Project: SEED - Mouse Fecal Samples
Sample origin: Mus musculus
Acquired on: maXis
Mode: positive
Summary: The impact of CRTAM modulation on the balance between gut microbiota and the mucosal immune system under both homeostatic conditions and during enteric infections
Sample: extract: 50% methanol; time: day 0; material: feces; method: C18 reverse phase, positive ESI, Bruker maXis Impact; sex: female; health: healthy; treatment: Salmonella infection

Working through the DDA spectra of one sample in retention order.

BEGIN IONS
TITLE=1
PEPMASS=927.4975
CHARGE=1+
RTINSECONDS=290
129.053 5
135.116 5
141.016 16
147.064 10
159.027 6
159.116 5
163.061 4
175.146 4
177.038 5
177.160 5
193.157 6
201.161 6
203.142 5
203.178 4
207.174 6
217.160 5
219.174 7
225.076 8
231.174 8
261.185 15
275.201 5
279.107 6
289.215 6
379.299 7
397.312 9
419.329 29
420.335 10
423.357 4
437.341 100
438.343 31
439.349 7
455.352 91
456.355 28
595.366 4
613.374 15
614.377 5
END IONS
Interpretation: Likely formula C47H74O18 ([M+H]+, ion C47H75O18+). Class: Prenol lipids. Confidence 0.94.
Fragment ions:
- 129.053 C6H9O3+
- 135.116 C10H15+
- 141.016 C6H5O4+
- 147.064 C6H11O4+
- 159.027 C6H7O5+
- 159.116 C12H15+
- 175.146 C13H19+
- 177.038 C6H9O6+
- 193.157 C13H21O+
- 201.161 C15H21+
- 203.142 C14H19O+
- 203.178 C15H23+
- 207.174 C14H23O+
- 219.174 C15H23O+
- 225.076 C11H13O5+
- 231.174 C16H23O+
- 261.185 C17H25O2+
- 275.201 C18H27O2+
- 279.107 C11H19O8+
- 289.215 C19H29O2+
- 423.357 C30H47O+
- 455.352 C30H47O3+
- 595.366 C29H55O12+

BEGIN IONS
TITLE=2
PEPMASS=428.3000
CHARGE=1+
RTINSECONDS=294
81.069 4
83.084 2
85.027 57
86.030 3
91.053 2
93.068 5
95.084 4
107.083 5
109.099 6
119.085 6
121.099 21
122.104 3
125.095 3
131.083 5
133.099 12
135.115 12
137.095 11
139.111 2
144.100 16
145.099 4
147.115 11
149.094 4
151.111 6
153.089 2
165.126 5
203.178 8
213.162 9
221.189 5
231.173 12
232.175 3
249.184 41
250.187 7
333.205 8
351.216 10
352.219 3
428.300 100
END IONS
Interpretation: CAR 16:2;O2, C23H41NO6, [M+H]+; acylcarnitine by its class-specific fragments.
Fragment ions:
- 81.069 C6H9+
- 85.027 C4H5O2+
- 91.053 C7H7+
- 93.068 C7H9+
- 95.084 C7H11+
- 107.083 C8H11+
- 109.099 C8H13+
- 119.085 C9H11+
- 121.099 C9H13+
- 125.095 C8H13O+
- 131.083 C10H11+
- 133.099 C10H13+
- 135.115 C10H15+
- 137.095 C9H13O+
- 144.100 C7H14NO2+
- 145.099 C11H13+
- 147.115 C11H15+
- 149.094 C10H13O+
- 151.111 C10H15O+
- 153.089 C9H13O2+
- 165.126 C11H17O+
- 203.178 C15H23+
- 213.162 C16H21+
- 221.189 C15H25O+
- 231.173 C16H23O+
- 249.184 C16H25O2+
- 333.205 C20H29O4+ loss of C3H13NO2
- 351.216 C20H31O5+ loss of C3H11NO
- 428.300 precursor

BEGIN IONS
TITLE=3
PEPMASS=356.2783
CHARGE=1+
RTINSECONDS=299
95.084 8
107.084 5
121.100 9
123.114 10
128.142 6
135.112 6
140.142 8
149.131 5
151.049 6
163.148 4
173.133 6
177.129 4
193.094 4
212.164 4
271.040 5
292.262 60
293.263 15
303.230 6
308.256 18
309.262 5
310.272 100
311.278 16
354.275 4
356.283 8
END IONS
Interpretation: Likely formula C20H37NO4 ([M+H]+, ion C20H38NO4+). Confidence 0.90.
Chance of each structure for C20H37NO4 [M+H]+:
- NC(CCCCCCCCC=CCCCCCCCC(=O)O)C(=O)O (in silico) (0.15)
- 18-(carboxymethylamino)octadec-9-enoic acid, O=C(O)CCCCCCCC=CCCCCCCCCNCC(=O)O (0.11)
- not listed (0.74)
Fragment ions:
- 95.084 C7H11+
- 107.084 C8H11+
- 121.100 C9H13+
- 123.114 C9H15+
- 128.142 C8H18N+
- 140.142 C9H18N+
- 149.131 C11H17+
- 163.148 C12H19+
- 173.133 C13H17+
- 292.262 C19H34NO+ loss of CH2O2 + H2O
- 303.230 C20H31O2+ loss of 2 H2O + NH3
- 308.256 C19H34NO2+ loss of CH4O2
- 310.272 C19H36NO2+ loss of CH2O2

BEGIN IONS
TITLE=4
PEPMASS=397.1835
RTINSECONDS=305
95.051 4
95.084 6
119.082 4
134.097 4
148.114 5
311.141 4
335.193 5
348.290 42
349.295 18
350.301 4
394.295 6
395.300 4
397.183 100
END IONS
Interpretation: Not annotated.

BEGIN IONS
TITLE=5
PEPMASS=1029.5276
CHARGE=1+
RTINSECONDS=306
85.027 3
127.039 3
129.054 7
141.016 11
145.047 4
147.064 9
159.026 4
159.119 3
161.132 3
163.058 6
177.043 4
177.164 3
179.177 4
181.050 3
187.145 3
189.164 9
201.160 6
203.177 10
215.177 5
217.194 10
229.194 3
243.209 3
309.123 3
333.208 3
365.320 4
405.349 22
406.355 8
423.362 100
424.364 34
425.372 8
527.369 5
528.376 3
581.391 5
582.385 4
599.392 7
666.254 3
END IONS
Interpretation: Pisumsaponin I, CC1OC(OC2C(OC3C(OC4CCC5(C)C(CCC6(C)C5CC=C5C7CC(C)(C)CC(OC(=O)CC(=O)O)C7(C)CCC56C)C4(C)CO)OC(C(=O)O)C(O)C3O)OC(CO)C(O)C2O)C(O)C(O)C1O or a close isomer (C51H80O21, [M+H]+). Class: Prenol lipids. Confidence 0.90.
Chance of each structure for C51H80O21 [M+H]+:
- 3-(4'O-Malonyl)Rha(1-2)Gal(1-2)GluA-Soyasaponenol B( NMR), CC1OC(OC2C(OC3C(OC4CCC5(C)C(CCC6(C)C5CC=C5C7CC(C)(C)CC(O)C7(C)CCC56C)C4(C)CO)OC(C(=O)O)C(O)C3O)OC(CO)C(O)C2O)C(O)C(O)C1OC(=O)CC(=O)O (0.30)
- Pisumsaponin I, CC1OC(OC2C(OC3C(OC4CCC5(C)C(CCC6(C)C5CC=C5C7CC(C)(C)CC(OC(=O)CC(=O)O)C7(C)CCC56C)C4(C)CO)OC(C(=O)O)C(O)C3O)OC(CO)C(O)C2O)C(O)C(O)C1O (0.15)
- not listed (0.55)
Fragment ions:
- 129.054 C6H9O3+
- 141.016 C6H5O4+
- 147.064 C6H11O4+
- 159.026 C6H7O5+
- 163.058 C6H11O5+
- 201.160 C15H21+
- 203.177 C15H23+
- 215.177 C16H23+
- 217.194 C16H25+
- 423.362 C30H47O+
- 425.372 C30H49O+
- 581.391 C29H57O11+
